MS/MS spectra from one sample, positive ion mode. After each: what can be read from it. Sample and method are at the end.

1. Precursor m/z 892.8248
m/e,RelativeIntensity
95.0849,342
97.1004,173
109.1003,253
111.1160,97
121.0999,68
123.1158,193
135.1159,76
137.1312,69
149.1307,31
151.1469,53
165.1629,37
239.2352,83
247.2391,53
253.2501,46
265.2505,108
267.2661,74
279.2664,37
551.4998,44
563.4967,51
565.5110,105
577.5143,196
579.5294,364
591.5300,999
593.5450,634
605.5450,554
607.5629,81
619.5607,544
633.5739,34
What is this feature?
[M+NH4]+ of TG 53:1, C56H106O6 (rule-based lipid annotation). It comes off at 71.2 min.
Peaks: m/z 619.5607 C40H75O4+; m/z 607.5629 C39H75O4+; m/z 605.5450 C39H73O4+; m/z 593.5450 C38H73O4+; m/z 591.5300 C38H71O4+; m/z 579.5294 C37H71O4+; m/z 577.5143 C37H69O4+; m/z 551.4998 C35H67O4+; m/z 267.2661 C18H35O+; m/z 265.2505 C18H33O+; m/z 253.2501 C17H33O+; m/z 239.2352 C16H31O+; m/z 151.1469 C11H19+; m/z 137.1312 C10H17+; m/z 135.1159 C10H15+; m/z 123.1158 C9H15+; m/z 121.0999 C9H13+; m/z 111.1160 C8H15+; m/z 109.1003 C8H13+; m/z 97.1004 C7H13+; m/z 95.0849 C7H11+

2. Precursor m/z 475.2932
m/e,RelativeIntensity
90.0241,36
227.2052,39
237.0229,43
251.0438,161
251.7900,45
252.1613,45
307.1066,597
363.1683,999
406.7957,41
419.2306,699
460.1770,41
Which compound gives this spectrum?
C28H44O4P+; most likely C28H43O4P as [M+H]+. No structure assigned. Class: Organic phosphoric acids and derivatives. Confidence 0.98. It comes off at 75.0 min.
Ranked candidates for C28H43O4P [M+H]+: bis(2,4-ditert-butylphenyl) hydrogen phosphate, CC(C)(C)c1ccc(OP(=O)(O)Oc2ccc(C(C)(C)C)cc2C(C)(C)C)c(C(C)(C)C)c1: 0.35; none of these: 0.65
Peaks: m/z 419.2306 C24H36O4P+; m/z 363.1683 C20H28O4P+; m/z 307.1066 C16H20O4P+

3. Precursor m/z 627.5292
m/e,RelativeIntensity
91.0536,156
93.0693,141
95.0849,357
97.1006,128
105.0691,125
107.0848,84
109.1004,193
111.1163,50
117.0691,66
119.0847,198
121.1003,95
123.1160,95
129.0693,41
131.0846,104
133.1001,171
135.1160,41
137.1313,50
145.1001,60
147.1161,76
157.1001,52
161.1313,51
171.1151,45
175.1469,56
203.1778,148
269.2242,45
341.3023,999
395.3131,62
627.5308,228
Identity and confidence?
C41H71O4+; most likely C41H72O5 as [M+H-H2O]+. No structure assigned. Class: Glycerolipids. Confidence 0.95. It comes off at 73.7 min.
Peaks: m/z 627.5308 precursor; m/z 395.3131 C24H43O4+; m/z 341.3023 C21H41O3+; m/z 269.2242 C20H29+; m/z 203.1778 C15H23+; m/z 175.1469 C13H19+; m/z 171.1151 C13H15+; m/z 161.1313 C12H17+; m/z 157.1001 C12H13+; m/z 147.1161 C11H15+; m/z 145.1001 C11H13+; m/z 137.1313 C10H17+; m/z 135.1160 C10H15+; m/z 133.1001 C10H13+; m/z 131.0846 C10H11+; m/z 129.0693 C10H9+; m/z 123.1160 C9H15+; m/z 121.1003 C9H13+; m/z 119.0847 C9H11+; m/z 117.0691 C9H9+; m/z 111.1163 C8H15+; m/z 109.1004 C8H13+; m/z 107.0848 C8H11+; m/z 105.0691 C8H9+; m/z 97.1006 C7H13+; m/z 95.0849 C7H11+; m/z 93.0693 C7H9+; m/z 91.0536 C7H7+

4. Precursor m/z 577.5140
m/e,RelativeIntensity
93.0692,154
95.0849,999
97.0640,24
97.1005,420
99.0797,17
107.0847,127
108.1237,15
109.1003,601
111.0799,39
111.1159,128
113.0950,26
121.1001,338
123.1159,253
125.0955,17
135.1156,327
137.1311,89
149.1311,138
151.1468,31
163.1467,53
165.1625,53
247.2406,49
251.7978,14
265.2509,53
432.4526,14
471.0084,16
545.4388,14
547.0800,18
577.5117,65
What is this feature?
The ion is C37H69O4+. Class: Glycerolipids. Confidence 1.00. It comes off at 75.2 min.
Peaks: m/z 577.5117 precursor; m/z 265.2509 C18H33O+; m/z 247.2406 C18H31+; m/z 165.1625 C12H21+; m/z 163.1467 C12H19+; m/z 149.1311 C11H17+; m/z 137.1311 C10H17+; m/z 135.1156 C10H15+; m/z 123.1159 C9H15+; m/z 121.1001 C9H13+; m/z 111.1159 C8H15+; m/z 109.1003 C8H13+; m/z 107.0847 C8H11+; m/z 97.1005 C7H13+; m/z 95.0849 C7H11+; m/z 93.0692 C7H9+

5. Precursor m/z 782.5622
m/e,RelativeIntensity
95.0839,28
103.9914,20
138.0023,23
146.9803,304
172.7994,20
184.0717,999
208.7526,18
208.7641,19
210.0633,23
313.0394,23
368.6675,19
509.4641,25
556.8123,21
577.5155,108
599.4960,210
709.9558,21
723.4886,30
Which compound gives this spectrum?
The ion is C42H82NNaO8P+. Class: Glycerophospholipids. Confidence 0.97. It comes off at 84.1 min.
Peaks: m/z 599.4960 C37H68NaO4+; m/z 577.5155 C37H69O4+; m/z 146.9803 C2H5NaO4P+

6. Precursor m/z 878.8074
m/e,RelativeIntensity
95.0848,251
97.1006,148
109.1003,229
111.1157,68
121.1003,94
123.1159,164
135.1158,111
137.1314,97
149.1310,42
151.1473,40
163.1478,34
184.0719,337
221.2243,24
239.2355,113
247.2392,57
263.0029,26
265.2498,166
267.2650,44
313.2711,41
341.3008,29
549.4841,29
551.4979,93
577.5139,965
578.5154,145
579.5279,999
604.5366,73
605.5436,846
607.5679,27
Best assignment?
Level 3: TG 52:1 | C55H104O6 | [M+NH4]+. Only the total of carbons and double bonds is known. It comes off at 71.5 min.
Peaks: m/z 577.5139 C37H69O4+; m/z 551.4979 C35H67O4+; m/z 313.2711 C19H37O3+; m/z 265.2498 C18H33O+; m/z 239.2355 C16H31O+; m/z 149.1310 C11H17+; m/z 137.1314 C10H17+; m/z 135.1158 C10H15+; m/z 123.1159 C9H15+; m/z 121.1003 C9H13+; m/z 111.1157 C8H15+; m/z 109.1003 C8H13+; m/z 97.1006 C7H13+; m/z 95.0848 C7H11+

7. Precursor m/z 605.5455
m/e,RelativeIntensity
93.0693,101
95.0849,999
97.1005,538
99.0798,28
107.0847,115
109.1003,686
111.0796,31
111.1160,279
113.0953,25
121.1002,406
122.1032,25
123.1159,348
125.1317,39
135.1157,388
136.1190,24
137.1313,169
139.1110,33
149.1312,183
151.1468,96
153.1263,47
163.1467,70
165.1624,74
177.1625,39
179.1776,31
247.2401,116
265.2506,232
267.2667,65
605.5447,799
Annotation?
The ion is C39H73O4+. Class: Glycerolipids. Confidence 0.96. It comes off at 71.4 min.
Peaks: m/z 605.5447 precursor; m/z 267.2667 C18H35O+; m/z 265.2506 C18H33O+; m/z 247.2401 C18H31+; m/z 165.1624 C12H21+; m/z 163.1467 C12H19+; m/z 153.1263 C10H17O+; m/z 151.1468 C11H19+; m/z 149.1312 C11H17+; m/z 137.1313 C10H17+; m/z 135.1157 C10H15+; m/z 123.1159 C9H15+; m/z 121.1002 C9H13+; m/z 111.1160 C8H15+; m/z 109.1003 C8H13+; m/z 107.0847 C8H11+; m/z 97.1005 C7H13+; m/z 95.0849 C7H11+; m/z 93.0693 C7H9+

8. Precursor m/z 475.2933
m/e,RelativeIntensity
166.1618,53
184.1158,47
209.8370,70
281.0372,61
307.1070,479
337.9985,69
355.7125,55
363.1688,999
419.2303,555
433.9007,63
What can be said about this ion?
C28H44O4P+; most likely C28H43O4P as [M+H]+. No structure assigned. Class: Organic phosphoric acids and derivatives. Confidence 0.95. It comes off at 83.6 min.
Ranked candidates for C28H43O4P [M+H]+: bis(2,4-ditert-butylphenyl) hydrogen phosphate, CC(C)(C)c1ccc(OP(=O)(O)Oc2ccc(C(C)(C)C)cc2C(C)(C)C)c(C(C)(C)C)c1: 0.34; none of these: 0.66
Peaks: m/z 419.2303 C24H36O4P+; m/z 363.1688 C20H28O4P+; m/z 307.1070 C16H20O4P+

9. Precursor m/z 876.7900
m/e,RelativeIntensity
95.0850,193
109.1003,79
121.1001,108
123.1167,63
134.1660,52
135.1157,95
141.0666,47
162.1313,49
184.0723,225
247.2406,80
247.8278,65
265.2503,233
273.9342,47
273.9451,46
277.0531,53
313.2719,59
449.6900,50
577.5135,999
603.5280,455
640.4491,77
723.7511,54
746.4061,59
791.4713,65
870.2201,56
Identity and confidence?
C55H106NO6+; most likely C55H102O6 as [M+NH4]+. No structure assigned. Class: Glycerolipids. Confidence 0.95. It comes off at 77.6 min.
Peaks: m/z 723.7511 C48H99O3+; m/z 577.5135 C37H69O4+; m/z 313.2719 C19H37O3+; m/z 265.2503 C18H33O+; m/z 247.2406 C18H31+; m/z 184.0723 C9H12O4+•; m/z 135.1157 C10H15+; m/z 123.1167 C9H15+; m/z 121.1001 C9H13+; m/z 109.1003 C8H13+; m/z 95.0850 C7H11+

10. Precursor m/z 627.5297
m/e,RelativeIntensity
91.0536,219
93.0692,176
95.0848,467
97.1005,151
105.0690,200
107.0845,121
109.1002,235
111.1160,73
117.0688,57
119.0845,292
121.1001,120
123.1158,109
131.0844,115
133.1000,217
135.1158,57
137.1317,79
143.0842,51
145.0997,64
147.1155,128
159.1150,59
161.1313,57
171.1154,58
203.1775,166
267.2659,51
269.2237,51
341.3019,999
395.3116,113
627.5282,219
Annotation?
C41H71O4+; most likely C41H72O5 as [M+H-H2O]+. No structure assigned. Class: Glycerolipids. Confidence 0.95. It comes off at 71.5 min.
Peaks: m/z 627.5282 precursor; m/z 395.3116 C24H43O4+; m/z 341.3019 C21H41O3+; m/z 269.2237 C20H29+; m/z 267.2659 C18H35O+; m/z 203.1775 C15H23+; m/z 171.1154 C13H15+; m/z 161.1313 C12H17+; m/z 159.1150 C12H15+; m/z 147.1155 C11H15+; m/z 145.0997 C11H13+; m/z 143.0842 C11H11+; m/z 137.1317 C10H17+; m/z 135.1158 C10H15+; m/z 133.1000 C10H13+; m/z 131.0844 C10H11+; m/z 123.1158 C9H15+; m/z 121.1001 C9H13+; m/z 119.0845 C9H11+; m/z 117.0688 C9H9+; m/z 111.1160 C8H15+; m/z 109.1002 C8H13+; m/z 107.0845 C8H11+; m/z 105.0690 C8H9+; m/z 97.1005 C7H13+; m/z 95.0848 C7H11+; m/z 93.0692 C7H9+; m/z 91.0536 C7H7+

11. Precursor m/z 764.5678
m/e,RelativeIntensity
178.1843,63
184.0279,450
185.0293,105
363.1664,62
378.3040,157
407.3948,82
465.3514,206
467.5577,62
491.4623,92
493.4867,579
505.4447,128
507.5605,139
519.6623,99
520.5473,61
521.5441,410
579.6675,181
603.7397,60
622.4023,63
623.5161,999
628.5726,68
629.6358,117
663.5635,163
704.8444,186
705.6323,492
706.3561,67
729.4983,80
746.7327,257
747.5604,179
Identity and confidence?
No annotation. It comes off at 78.9 min.

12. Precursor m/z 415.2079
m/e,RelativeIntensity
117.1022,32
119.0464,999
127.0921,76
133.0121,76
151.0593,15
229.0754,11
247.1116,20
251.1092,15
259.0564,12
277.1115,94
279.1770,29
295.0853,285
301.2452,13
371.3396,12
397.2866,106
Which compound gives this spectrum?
No annotation. It comes off at 76.6 min.

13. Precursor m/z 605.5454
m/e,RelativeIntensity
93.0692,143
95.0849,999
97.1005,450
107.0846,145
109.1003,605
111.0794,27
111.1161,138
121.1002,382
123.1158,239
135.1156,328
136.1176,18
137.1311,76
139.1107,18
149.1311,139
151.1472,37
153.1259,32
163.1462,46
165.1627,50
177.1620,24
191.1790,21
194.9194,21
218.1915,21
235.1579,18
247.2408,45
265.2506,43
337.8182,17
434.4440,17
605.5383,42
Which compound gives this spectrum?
The ion is C39H73O4+. Confidence 0.96. It comes off at 73.7 min.
Peaks: m/z 265.2506 C18H33O+; m/z 247.2408 C18H31+; m/z 165.1627 C12H21+; m/z 163.1462 C12H19+; m/z 149.1311 C11H17+; m/z 137.1311 C10H17+; m/z 135.1156 C10H15+; m/z 123.1158 C9H15+; m/z 121.1002 C9H13+; m/z 111.1161 C8H15+; m/z 109.1003 C8H13+; m/z 107.0846 C8H11+; m/z 97.1005 C7H13+; m/z 95.0849 C7H11+; m/z 93.0692 C7H9+

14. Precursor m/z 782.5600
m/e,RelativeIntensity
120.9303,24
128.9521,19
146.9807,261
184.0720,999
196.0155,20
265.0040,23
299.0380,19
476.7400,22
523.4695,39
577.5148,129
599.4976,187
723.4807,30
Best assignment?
The ion is C42H82NNaO8P+. Class: Glycerophospholipids. Confidence 0.97. It comes off at 81.3 min.
Peaks: m/z 577.5148 C37H69O4+; m/z 146.9807 C2H5NaO4P+

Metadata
Species: Homo sapiens
Instrument: LTQ Orbitrap Velos
Preparation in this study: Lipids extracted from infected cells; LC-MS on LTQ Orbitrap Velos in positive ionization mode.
Dose: MOI 5
Material: cells
Strain: 2B4
Treatment: mock infection
Time: 36 h post-infection
Method: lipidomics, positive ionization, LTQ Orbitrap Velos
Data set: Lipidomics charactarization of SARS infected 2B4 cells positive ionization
